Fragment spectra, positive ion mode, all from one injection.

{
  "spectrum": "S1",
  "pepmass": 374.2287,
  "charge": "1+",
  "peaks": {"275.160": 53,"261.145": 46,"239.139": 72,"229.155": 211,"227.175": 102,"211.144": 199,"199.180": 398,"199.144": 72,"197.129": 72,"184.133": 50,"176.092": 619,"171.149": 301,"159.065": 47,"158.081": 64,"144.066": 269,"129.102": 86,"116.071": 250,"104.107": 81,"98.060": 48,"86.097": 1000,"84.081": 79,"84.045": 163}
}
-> Likely formula C17H31N3O6 ([M+H]+, ion C17H32N3O6+). Confidence 0.99. tR 3.4 min.
Peaks: 275.160 C12H23N2O5+ (loss of C5H9NO); 261.145 C11H21N2O5+ (loss of C6H11NO); 239.139 C12H19N2O3+ (loss of C5H13NO3); 229.155 C11H21N2O3+ (loss of C6H11NO3); 227.175 C12H23N2O2+ (loss of C5H9NO4); 211.144 C11H19N2O2+ (loss of C6H13NO4); 199.180 C11H23N2O+ (loss of C6H9NO5); 199.144 C10H19N2O2+ (loss of C7H13NO4); 197.129 C10H17N2O2+ (loss of C7H15NO4); 184.133 C10H18NO2+ (loss of C7H14N2O4); 176.092 C7H14NO4+ (loss of C10H18N2O2); 171.149 C9H19N2O+; 159.065 C7H11O4+; 158.081 C7H12NO3+; 144.066 C6H10NO3+; 129.102 C6H13N2O+; 116.071 C5H10NO2+; 104.107 C5H14NO+; 98.060 C5H8NO+; 86.097 C5H12N+; 84.081 C5H10N+; 84.045 C4H6NO+

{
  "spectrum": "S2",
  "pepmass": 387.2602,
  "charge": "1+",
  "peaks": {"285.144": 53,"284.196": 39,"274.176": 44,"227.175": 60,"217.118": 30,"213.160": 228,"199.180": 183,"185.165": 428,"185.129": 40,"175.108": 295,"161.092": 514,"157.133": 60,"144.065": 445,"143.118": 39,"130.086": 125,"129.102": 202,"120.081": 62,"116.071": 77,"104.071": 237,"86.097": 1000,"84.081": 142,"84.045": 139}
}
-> Likely formula C18H34N4O5 ([M+H]+, ion C18H35N4O5+). Confidence 0.99. tR 3.3 min.
Peaks: 285.144 C13H21N2O5+ (loss of C5H14N2); 274.176 C12H24N3O4+ (loss of C6H11NO); 227.175 C12H23N2O2+ (loss of C6H12N2O3); 213.160 C11H21N2O2+ (loss of C7H14N2O3); 199.180 C11H23N2O+ (loss of C7H12N2O4); 185.165 C10H21N2O+; 185.129 C9H17N2O2+; 175.108 C7H15N2O3+; 161.092 C6H13N2O3+; 157.133 C8H17N2O+; 144.065 C6H10NO3+; 130.086 C6H12NO2+; 129.102 C6H13N2O+; 120.081 C8H10N+; 116.071 C5H10NO2+; 104.071 C4H10NO2+; 86.097 C5H12N+; 84.081 C5H10N+; 84.045 C4H6NO+

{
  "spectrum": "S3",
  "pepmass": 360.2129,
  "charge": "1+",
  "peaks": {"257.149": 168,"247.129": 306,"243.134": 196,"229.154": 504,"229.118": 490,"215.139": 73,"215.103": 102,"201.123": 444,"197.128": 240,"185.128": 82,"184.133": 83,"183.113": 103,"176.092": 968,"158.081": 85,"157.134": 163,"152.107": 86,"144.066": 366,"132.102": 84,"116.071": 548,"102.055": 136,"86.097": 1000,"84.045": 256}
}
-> Likely formula C16H29N3O6 ([M+H]+, ion C16H30N3O6+). Confidence 0.93. tR 3.4 min.
Peaks: 257.149 C12H21N2O4+ (loss of C4H9NO2); 247.129 C10H19N2O5+ (loss of C6H11NO); 243.134 C11H19N2O4+ (loss of C5H11NO2); 229.154 C11H21N2O3+ (loss of C5H9NO3); 229.118 C10H17N2O4+ (loss of C6H13NO2); 215.139 C10H19N2O3+ (loss of C6H11NO3); 215.103 C9H15N2O4+ (loss of C7H15NO2); 201.123 C9H17N2O3+ (loss of C7H13NO3); 197.128 C10H17N2O2+ (loss of C6H13NO4); 185.128 C9H17N2O2+ (loss of C7H13NO4); 184.133 C10H18NO2+ (loss of C6H12N2O4); 183.113 C9H15N2O2+ (loss of C7H15NO4); 176.092 C7H14NO4+ (loss of C9H16N2O2); 158.081 C7H12NO3+; 157.134 C8H17N2O+; 152.107 C9H14NO+; 144.066 C6H10NO3+; 132.102 C6H14NO2+; 116.071 C5H10NO2+; 102.055 C4H8NO2+; 86.097 C5H12N+; 84.045 C4H6NO+

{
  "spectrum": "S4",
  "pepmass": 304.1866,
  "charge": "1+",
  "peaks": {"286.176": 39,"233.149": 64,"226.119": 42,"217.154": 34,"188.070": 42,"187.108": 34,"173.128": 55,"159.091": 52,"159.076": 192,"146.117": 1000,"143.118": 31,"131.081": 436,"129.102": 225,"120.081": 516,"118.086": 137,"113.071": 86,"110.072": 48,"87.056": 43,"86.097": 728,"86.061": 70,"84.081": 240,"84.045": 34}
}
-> Likely formula C13H25N3O5 ([M+H]+, ion C13H26N3O5+). Class: Polypeptides. Confidence 0.95. tR 3.3 min.
Peaks: 233.149 C10H21N2O4+ (loss of C3H5NO); 226.119 C10H16N3O3+ (loss of C3H10O2); 173.128 C8H17N2O2+ (loss of C5H9NO3); 159.091 C10H11N2+ (loss of C3H15NO5); 159.076 C6H11N2O3+ (loss of C7H15NO2); 146.117 C7H16NO2+ (loss of C6H10N2O3); 131.081 C5H11N2O2+ (loss of C8H15NO3); 129.102 C6H13N2O+ (loss of C7H13NO4); 120.081 C8H10N+ (loss of C5H16N2O5); 118.086 C5H12NO2+ (loss of C8H14N2O3); 113.071 C5H9N2O+ (loss of C8H17NO4); 110.072 C5H8N3+ (loss of C8H18O5); 87.056 C3H7N2O+; 86.097 C5H12N+; 86.061 C4H8NO+; 84.081 C5H10N+

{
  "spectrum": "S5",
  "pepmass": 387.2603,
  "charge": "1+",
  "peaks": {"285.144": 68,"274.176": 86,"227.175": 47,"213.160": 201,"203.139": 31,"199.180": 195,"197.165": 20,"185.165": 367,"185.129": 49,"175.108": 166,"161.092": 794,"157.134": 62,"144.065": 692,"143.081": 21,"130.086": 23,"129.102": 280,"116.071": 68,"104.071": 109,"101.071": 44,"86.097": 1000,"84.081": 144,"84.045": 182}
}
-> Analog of isoleucylisoleucyllysine (CCC(C)C(N)C(=O)NC(C(=O)NC(CCCCN)C(=O)O)C(C)CC); mass difference +13.9793, +O -H2. 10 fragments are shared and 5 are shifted. That gives C18H34N4O5 ([M+H]+). Probably CH2 oxidized to a carbonyl; the site is not known. The link is tentative. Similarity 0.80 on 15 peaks. tR 3.4 min.
Peaks: 274.176 C12H24N3O4+ (loss of C6H11NO); 227.175 C12H23N2O2+ (loss of C6H12N2O3); 213.160 C11H21N2O2+ (loss of C7H14N2O3); 199.180 C11H23N2O+ (loss of C7H12N2O4); 161.092 C6H13N2O3+; 144.065 C6H10NO3+; 143.081 C6H11N2O2+; 130.086 C6H12NO2+; 129.102 C6H13N2O+; 116.071 C5H10NO2+; 86.097 C5H12N+; 84.081 C5H10N+; 84.045 C4H6NO+

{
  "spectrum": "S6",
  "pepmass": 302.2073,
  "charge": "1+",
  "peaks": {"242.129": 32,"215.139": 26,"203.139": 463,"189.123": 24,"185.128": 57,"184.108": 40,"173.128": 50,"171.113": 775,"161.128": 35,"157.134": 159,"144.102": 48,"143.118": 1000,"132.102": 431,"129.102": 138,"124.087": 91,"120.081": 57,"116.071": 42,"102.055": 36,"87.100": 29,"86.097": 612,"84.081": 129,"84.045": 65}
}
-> Likely formula C14H27N3O4 ([M+H]+, ion C14H28N3O4+). Confidence 0.97. tR 3.2 min.
Structure candidates for C14H27N3O4 [M+H]+, most likely first: Ala-Val-Leu, CC(C)CC(NC(=O)C(NC(=O)C(C)N)C(C)C)C(=O)O 9%; Ala-Val-Ile, CCC(C)C(NC(=O)C(NC(=O)C(C)N)C(C)C)C(=O)O 6%; none of these 85%
Peaks: 203.139 C9H19N2O3+ (loss of C5H9NO); 185.128 C9H17N2O2+ (loss of C5H11NO2); 184.108 C8H14N3O2+ (loss of C6H14O2); 173.128 C8H17N2O2+ (loss of C6H11NO2); 171.113 C8H15N2O2+ (loss of C6H13NO2); 157.134 C8H17N2O+ (loss of C6H11NO3); 144.102 C7H14NO2+ (loss of C7H14N2O2); 143.118 C7H15N2O+ (loss of C7H13NO3); 132.102 C6H14NO2+ (loss of C8H14N2O2); 129.102 C6H13N2O+ (loss of C8H15NO3); 124.087 C6H10N3+ (loss of C8H18O4); 120.081 C8H10N+ (loss of C6H18N2O4); 116.071 C5H10NO2+ (loss of C9H18N2O2); 86.097 C5H12N+; 84.081 C5H10N+; 84.045 C4H6NO+

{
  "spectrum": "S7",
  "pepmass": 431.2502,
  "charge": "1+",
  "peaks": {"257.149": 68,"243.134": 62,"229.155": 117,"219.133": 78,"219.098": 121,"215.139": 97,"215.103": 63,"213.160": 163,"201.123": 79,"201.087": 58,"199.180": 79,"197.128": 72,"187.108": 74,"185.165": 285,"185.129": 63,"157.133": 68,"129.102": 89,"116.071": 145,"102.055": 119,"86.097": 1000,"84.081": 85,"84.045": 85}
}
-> Likely formula C19H34N4O7 ([M+H]+, ion C19H35N4O7+). Confidence 0.93. tR 3.3 min.
Peaks: 257.149 C12H21N2O4+ (loss of C7H14N2O3); 243.134 C11H19N2O4+ (loss of C8H16N2O3); 229.155 C11H21N2O3+; 219.133 C9H19N2O4+; 219.098 C8H15N2O5+; 215.139 C10H19N2O3+; 215.103 C9H15N2O4+; 213.160 C11H21N2O2+; 201.123 C9H17N2O3+; 201.087 C8H13N2O4+; 199.180 C11H23N2O+; 197.128 C10H17N2O2+; 187.108 C8H15N2O3+; 185.165 C10H21N2O+; 185.129 C9H17N2O2+; 157.133 C8H17N2O+; 129.102 C6H13N2O+; 116.071 C5H10NO2+; 102.055 C4H8NO2+; 86.097 C5H12N+; 84.081 C5H10N+; 84.045 C4H6NO+

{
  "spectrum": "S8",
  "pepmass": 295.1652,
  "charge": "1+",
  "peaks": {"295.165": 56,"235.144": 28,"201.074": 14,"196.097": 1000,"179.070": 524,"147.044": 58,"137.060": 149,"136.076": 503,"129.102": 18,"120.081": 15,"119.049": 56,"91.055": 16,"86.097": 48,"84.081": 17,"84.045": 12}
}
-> Likely formula C15H22N2O4 ([M+H]+, ion C15H23N2O4+). Class: Carboxylic acids and derivatives. Confidence 0.98. tR 3.3 min.
Structure candidates for C15H22N2O4 [M+H]+, most likely first: COC(=O)C(Cc1ccc(O)cc1)NC(=O)C(N)C(C)C 18%; none of these 82%
Peaks: 295.165 C15H23N2O4+ precursor; 196.097 C10H14NO3+ (loss of C5H9NO); 179.070 C10H11O3+ (loss of C5H12N2O); 147.044 C9H7O2+ (loss of C6H16N2O2); 137.060 C8H9O2+ (loss of C7H14N2O2); 136.076 C8H10NO+ (loss of C7H13NO3); 119.049 C8H7O+ (loss of C7H16N2O3); 86.097 C5H12N+

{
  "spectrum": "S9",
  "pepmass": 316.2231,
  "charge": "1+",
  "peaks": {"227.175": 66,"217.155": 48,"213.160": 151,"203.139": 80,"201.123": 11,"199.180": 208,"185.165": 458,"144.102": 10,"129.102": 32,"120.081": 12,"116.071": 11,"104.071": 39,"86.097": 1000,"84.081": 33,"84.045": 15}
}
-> Likely formula C15H29N3O4 ([M+H]+, ion C15H30N3O4+). Class: Polypeptides. Confidence 0.99. tR 3.3 min.
Peaks: 227.175 C12H23N2O2+ (loss of C3H7NO2); 217.155 C10H21N2O3+ (loss of C5H9NO); 213.160 C11H21N2O2+ (loss of C4H9NO2); 203.139 C9H19N2O3+ (loss of C6H11NO); 199.180 C11H23N2O+ (loss of C4H7NO3); 185.165 C10H21N2O+ (loss of C5H9NO3); 86.097 C5H12N+

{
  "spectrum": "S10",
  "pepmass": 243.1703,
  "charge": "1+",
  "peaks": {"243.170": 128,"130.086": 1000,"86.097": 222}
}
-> Likely formula C12H22N2O3 ([M+H]+, ion C12H23N2O3+). Class: Carboxylic acids and derivatives. Confidence 0.94. tR 3.4 min.
Peaks: 243.170 C12H23N2O3+ precursor; 130.086 C6H12NO2+ (loss of C6H11NO); 86.097 C5H12N+ (loss of C7H11NO3)

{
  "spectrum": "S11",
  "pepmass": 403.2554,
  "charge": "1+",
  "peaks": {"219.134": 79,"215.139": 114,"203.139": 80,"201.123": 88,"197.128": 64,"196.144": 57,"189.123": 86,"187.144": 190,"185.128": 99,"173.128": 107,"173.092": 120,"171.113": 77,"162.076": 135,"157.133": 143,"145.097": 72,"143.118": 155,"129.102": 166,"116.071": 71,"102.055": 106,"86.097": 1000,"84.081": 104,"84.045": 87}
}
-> Likely formula C18H34N4O6 ([M+H]+, ion C18H35N4O6+). Class: Polypeptides. Confidence 0.93. tR 3.4 min.
Peaks: 219.134 C9H19N2O4+ (loss of C9H16N2O2); 215.139 C10H19N2O3+ (loss of C8H16N2O3); 203.139 C9H19N2O3+; 201.123 C9H17N2O3+; 197.128 C10H17N2O2+; 196.144 C10H18N3O+; 189.123 C8H17N2O3+; 187.144 C9H19N2O2+; 185.128 C9H17N2O2+; 173.128 C8H17N2O2+; 173.092 C7H13N2O3+; 171.113 C8H15N2O2+; 162.076 C6H12NO4+; 157.133 C8H17N2O+; 145.097 C6H13N2O2+; 143.118 C7H15N2O+; 129.102 C6H13N2O+; 116.071 C5H10NO2+; 102.055 C4H8NO2+; 86.097 C5H12N+; 84.081 C5H10N+; 84.045 C4H6NO+

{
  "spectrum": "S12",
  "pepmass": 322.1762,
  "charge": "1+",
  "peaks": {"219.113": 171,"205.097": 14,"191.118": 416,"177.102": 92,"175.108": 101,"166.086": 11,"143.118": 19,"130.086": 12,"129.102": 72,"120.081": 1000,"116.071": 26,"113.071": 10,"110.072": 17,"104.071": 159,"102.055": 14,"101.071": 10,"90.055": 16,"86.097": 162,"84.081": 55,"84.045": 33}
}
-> Likely formula C16H23N3O4 ([M+H]+, ion C16H24N3O4+). Confidence 0.99. tR 3.4 min.
Peaks: 219.113 C12H15N2O2+ (loss of C4H9NO2); 191.118 C11H15N2O+ (loss of C5H9NO3); 177.102 C10H13N2O+ (loss of C6H11NO3); 175.108 C7H15N2O3+ (loss of C9H9NO); 129.102 C6H13N2O+ (loss of C10H11NO3); 120.081 C8H10N+; 104.071 C4H10NO2+; 86.097 C5H12N+; 84.081 C5H10N+

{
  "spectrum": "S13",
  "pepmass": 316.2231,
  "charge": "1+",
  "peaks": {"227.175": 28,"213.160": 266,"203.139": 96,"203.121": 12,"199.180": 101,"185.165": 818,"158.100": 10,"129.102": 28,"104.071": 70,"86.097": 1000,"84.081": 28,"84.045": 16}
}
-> Likely formula C15H29N3O4 ([M+H]+, ion C15H30N3O4+). Class: Polypeptides. Confidence 0.99. tR 3.4 min.
Peaks: 213.160 C11H21N2O2+ (loss of C4H9NO2); 203.139 C9H19N2O3+ (loss of C6H11NO); 199.180 C11H23N2O+ (loss of C4H7NO3); 185.165 C10H21N2O+ (loss of C5H9NO3); 104.071 C4H10NO2+; 86.097 C5H12N+

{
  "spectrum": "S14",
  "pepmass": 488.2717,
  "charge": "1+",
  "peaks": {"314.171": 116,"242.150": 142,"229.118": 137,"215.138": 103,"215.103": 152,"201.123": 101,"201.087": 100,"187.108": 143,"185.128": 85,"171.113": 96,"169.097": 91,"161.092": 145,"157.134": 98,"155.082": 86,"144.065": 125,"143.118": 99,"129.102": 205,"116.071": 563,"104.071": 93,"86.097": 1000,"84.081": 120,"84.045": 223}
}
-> The ion is C21H38N5O8+. Another ion of the same compound would help confirm this. Confidence 0.91. tR 3.4 min.
Peaks: 314.171 C14H24N3O5+ (loss of C7H14N2O3); 242.150 C11H20N3O3+; 229.118 C10H17N2O4+; 215.138 C10H19N2O3+; 215.103 C9H15N2O4+; 201.123 C9H17N2O3+; 201.087 C8H13N2O4+; 187.108 C8H15N2O3+; 185.128 C9H17N2O2+; 171.113 C8H15N2O2+; 169.097 C8H13N2O2+; 161.092 C6H13N2O3+; 157.134 C8H17N2O+; 155.082 C7H11N2O2+; 144.065 C6H10NO3+; 143.118 C7H15N2O+; 129.102 C6H13N2O+; 116.071 C5H10NO2+; 104.071 C4H10NO2+; 86.097 C5H12N+; 84.081 C5H10N+; 84.045 C4H6NO+

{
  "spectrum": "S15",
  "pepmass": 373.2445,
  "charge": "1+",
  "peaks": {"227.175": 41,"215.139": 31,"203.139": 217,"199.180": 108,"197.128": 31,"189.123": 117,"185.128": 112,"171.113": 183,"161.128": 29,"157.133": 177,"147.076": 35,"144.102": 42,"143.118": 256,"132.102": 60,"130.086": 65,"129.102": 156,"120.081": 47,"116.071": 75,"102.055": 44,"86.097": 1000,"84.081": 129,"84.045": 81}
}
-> Likely formula C17H32N4O5 ([M+H]+, ion C17H33N4O5+). Confidence 0.93. tR 3.4 min.
Peaks: 227.175 C12H23N2O2+ (loss of C5H10N2O3); 203.139 C9H19N2O3+ (loss of C8H14N2O2); 199.180 C11H23N2O+ (loss of C6H10N2O4); 189.123 C8H17N2O3+ (loss of C9H16N2O2); 185.128 C9H17N2O2+ (loss of C8H16N2O3); 171.113 C8H15N2O2+; 157.133 C8H17N2O+; 144.102 C7H14NO2+; 143.118 C7H15N2O+; 132.102 C6H14NO2+; 130.086 C6H12NO2+; 129.102 C6H13N2O+; 120.081 C8H10N+; 116.071 C5H10NO2+; 102.055 C4H8NO2+; 86.097 C5H12N+; 84.081 C5H10N+; 84.045 C4H6NO+

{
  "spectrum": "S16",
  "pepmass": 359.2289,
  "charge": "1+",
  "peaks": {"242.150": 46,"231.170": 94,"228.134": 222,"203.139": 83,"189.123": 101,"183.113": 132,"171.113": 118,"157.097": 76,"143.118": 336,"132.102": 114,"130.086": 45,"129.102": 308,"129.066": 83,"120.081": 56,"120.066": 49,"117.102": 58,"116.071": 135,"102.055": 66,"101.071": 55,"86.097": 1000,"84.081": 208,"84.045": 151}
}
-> Likely formula C16H30N4O5 ([M+H]+, ion C16H31N4O5+). Confidence 0.95. tR 3.3 min.
Peaks: 242.150 C11H20N3O3+ (loss of C5H11NO2); 231.170 C11H23N2O3+ (loss of C5H8N2O2); 228.134 C10H18N3O3+ (loss of C6H13NO2); 203.139 C9H19N2O3+ (loss of C7H12N2O2); 189.123 C8H17N2O3+ (loss of C8H14N2O2); 183.113 C9H15N2O2+ (loss of C7H16N2O3); 171.113 C8H15N2O2+ (loss of C8H16N2O3); 157.097 C7H13N2O2+; 143.118 C7H15N2O+; 132.102 C6H14NO2+; 130.086 C6H12NO2+; 129.102 C6H13N2O+; 129.066 C5H9N2O2+; 120.081 C8H10N+; 120.066 C4H10NO3+; 117.102 C5H13N2O+; 116.071 C5H10NO2+; 102.055 C4H8NO2+; 101.071 C4H9N2O+; 86.097 C5H12N+; 84.081 C5H10N+; 84.045 C4H6NO+

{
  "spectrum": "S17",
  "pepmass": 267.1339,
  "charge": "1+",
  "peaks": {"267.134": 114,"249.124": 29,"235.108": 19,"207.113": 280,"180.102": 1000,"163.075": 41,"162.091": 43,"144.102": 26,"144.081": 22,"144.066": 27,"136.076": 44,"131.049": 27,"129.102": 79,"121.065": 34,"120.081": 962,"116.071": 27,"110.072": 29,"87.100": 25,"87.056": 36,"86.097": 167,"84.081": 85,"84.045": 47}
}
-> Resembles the [M+H]+ spectrum of 3-hydroxypentanoyl phenylalanine (CCC(O)CC(=O)NC(Cc1ccccc1)C(=O)O, m/z 266.1387); the precursor differs by +N -CH. (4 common, 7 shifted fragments) Ion C13H19N2O4+, neutral C13H18N2O4. The formula is firmer than the structure. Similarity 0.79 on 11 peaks. tR 3.4 min.
Peaks: 267.134 C13H19N2O4+ precursor; 235.108 C12H15N2O3+ (loss of CH4O); 207.113 C11H15N2O2+ (loss of C2H4O2); 180.102 C10H14NO2+ (loss of C3H5NO2); 163.075 C10H11O2+ (loss of C3H8N2O2); 131.049 C9H7O+ (loss of C4H12N2O3); 121.065 C8H9O+ (loss of C5H10N2O3); 120.081 C8H10N+ (loss of C5H9NO4)

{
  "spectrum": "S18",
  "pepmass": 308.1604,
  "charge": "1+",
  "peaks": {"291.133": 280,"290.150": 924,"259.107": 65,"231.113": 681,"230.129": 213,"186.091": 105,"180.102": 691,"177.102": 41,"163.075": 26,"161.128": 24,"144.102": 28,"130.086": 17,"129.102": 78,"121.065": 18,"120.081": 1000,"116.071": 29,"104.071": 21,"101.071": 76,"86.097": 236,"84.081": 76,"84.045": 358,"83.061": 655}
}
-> Likely formula C15H21N3O4 ([M+H]+, ion C15H22N3O4+). Class: Carboxylic acids and derivatives. Confidence 0.99. tR 3.4 min.
Structure candidates for C15H21N3O4 [M+H]+, most likely first: COC(=O)C(Cc1ccccc1)NC(=O)C(N)CCC(N)=O (in silico) 21%; none of these 79%
Peaks: 291.133 C15H19N2O4+ (loss of NH3); 290.150 C15H20N3O3+ (loss of H2O); 259.107 C14H15N2O3+ (loss of CH7NO); 231.113 C13H15N2O2+ (loss of C2H7NO2); 230.129 C13H16N3O+ (loss of C2H6O3); 186.091 C12H12NO+ (loss of C3H10N2O3); 180.102 C10H14NO2+ (loss of C5H8N2O2); 177.102 C10H13N2O+ (loss of C5H9NO3); 129.102 C6H13N2O+ (loss of C9H9NO3); 120.081 C8H10N+ (loss of C7H12N2O4); 101.071 C4H9N2O+; 86.097 C5H12N+; 84.081 C5H10N+; 84.045 C4H6NO+; 83.061 C4H7N2+

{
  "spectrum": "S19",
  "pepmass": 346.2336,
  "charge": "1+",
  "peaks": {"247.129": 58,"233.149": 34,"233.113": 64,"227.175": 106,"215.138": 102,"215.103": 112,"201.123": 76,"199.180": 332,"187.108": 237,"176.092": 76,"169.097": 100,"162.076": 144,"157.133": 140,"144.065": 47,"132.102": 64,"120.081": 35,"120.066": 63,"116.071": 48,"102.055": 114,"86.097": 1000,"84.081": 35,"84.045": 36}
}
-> Likely formula C16H31N3O5 ([M+H]+, ion C16H32N3O5+). Confidence 0.94. tR 3.2 min.
Peaks: 247.129 C10H19N2O5+ (loss of C6H13N); 233.113 C9H17N2O5+ (loss of C7H15N); 227.175 C12H23N2O2+ (loss of C4H9NO3); 215.138 C10H19N2O3+ (loss of C6H13NO2); 215.103 C9H15N2O4+ (loss of C7H17NO); 201.123 C9H17N2O3+ (loss of C7H15NO2); 199.180 C11H23N2O+ (loss of C5H9NO4); 187.108 C8H15N2O3+ (loss of C8H17NO2); 176.092 C7H14NO4+ (loss of C9H18N2O); 169.097 C8H13N2O2+ (loss of C8H19NO3); 162.076 C6H12NO4+ (loss of C10H20N2O); 157.133 C8H17N2O+ (loss of C8H15NO4); 144.065 C6H10NO3+; 132.102 C6H14NO2+; 120.066 C4H10NO3+; 116.071 C5H10NO2+; 102.055 C4H8NO2+; 86.097 C5H12N+

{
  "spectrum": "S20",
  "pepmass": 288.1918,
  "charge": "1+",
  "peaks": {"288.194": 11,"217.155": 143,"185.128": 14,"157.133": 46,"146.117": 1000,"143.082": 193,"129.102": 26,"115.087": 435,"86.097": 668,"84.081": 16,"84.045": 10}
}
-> Likely formula C13H25N3O4 ([M+H]+, ion C13H26N3O4+). Class: Polypeptides. Confidence 1.00. tR 3.4 min.
Structure candidates for C13H25N3O4 [M+H]+, most likely first: COC(=O)C(CC(C)C)NC(=O)C(C)NC(=O)C(C)N (in silico) 12%; CCC(C)C(NC(=O)C(C)NC(=O)C(C)N)C(=O)OC (in silico) 4%; none of these 84%
Peaks: 288.194 C13H26N3O4+ precursor; 217.155 C10H21N2O3+ (loss of C3H5NO); 157.133 C8H17N2O+ (loss of C5H9NO3); 146.117 C7H16NO2+ (loss of C6H10N2O2); 143.082 C6H11N2O2+ (loss of C7H15NO2); 115.087 C5H11N2O+ (loss of C8H15NO3); 86.097 C5H12N+

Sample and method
Source given for the study: environmental samples
Acquired on: Q Exactive
Extract: PPL solid-phase extraction
Material: seawater dissolved organic matter
Project: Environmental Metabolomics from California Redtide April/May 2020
